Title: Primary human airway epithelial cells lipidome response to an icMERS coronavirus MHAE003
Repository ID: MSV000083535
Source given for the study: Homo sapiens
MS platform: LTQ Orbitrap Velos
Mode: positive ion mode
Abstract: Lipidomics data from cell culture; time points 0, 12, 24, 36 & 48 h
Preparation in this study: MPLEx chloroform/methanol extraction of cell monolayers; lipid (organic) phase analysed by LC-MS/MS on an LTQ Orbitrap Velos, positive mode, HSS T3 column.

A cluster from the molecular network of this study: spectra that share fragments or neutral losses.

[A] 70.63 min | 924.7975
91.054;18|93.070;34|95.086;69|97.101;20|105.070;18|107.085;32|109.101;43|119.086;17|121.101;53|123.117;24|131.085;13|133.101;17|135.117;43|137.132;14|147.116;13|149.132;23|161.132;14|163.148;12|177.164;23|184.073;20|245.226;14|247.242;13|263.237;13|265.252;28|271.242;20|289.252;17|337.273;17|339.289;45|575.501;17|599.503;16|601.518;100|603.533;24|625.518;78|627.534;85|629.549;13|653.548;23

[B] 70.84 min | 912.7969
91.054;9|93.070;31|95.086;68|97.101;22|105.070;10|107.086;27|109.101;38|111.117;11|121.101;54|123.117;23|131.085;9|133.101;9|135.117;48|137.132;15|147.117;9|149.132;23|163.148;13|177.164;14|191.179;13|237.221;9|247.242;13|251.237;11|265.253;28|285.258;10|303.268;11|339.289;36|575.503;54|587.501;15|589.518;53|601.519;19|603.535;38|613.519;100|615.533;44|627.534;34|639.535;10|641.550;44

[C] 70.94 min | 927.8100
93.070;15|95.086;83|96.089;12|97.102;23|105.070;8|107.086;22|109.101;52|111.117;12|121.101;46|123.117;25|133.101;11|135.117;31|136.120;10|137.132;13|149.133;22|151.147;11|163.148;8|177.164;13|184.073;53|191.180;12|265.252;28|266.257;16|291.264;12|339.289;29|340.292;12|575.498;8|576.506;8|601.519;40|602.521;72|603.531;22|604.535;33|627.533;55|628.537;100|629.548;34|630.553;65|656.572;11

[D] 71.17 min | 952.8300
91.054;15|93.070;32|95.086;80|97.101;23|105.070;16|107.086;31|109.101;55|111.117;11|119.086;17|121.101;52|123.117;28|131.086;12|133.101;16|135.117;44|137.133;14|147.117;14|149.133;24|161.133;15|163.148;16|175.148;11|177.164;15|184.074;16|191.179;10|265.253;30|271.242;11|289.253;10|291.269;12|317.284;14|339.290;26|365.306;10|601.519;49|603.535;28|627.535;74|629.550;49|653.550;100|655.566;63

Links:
A - B: 12.001 (+C)
D - B: 40.033 (+C3H4)
C - B: 15.013 (+HN)

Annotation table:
B: Fragment formulas: 613.519 C40H69O4+, 121.101 C9H13+, 95.086 C7H11+. Lipid: TG 55:5 (C58H102O6, [M+NH4]+). Sum composition; the individual chains are not resolved.
A: Peaks explained: 627.534 C41H71O4+, 625.518 C41H69O4+, 601.518 C39H69O4+, 339.289 C21H39O3+, 121.101 C9H13+, 95.086 C7H11+. [M+NH4]+ of TG 56:6, C59H102O6 (rule-based lipid annotation).
D: Peaks explained: 653.550 C43H73O4+, 627.535 C41H71O4+, 95.086 C7H11+. [M+NH4]+ of TG 58:6, C61H106O6 (rule-based lipid annotation). Sum composition; the individual chains are not resolved.
C: Fragment formulas: 135.117 C10H15+, 121.101 C9H13+, 109.101 C8H13+, 95.086 C7H11+. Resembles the [M+NH4]+ spectrum of TG 56:5 (m/z 926.8171); the precursor differs by +N -CH. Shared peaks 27, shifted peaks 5. Likely C58H103NO6, observed as [M+NH4]+. The link is tentative.
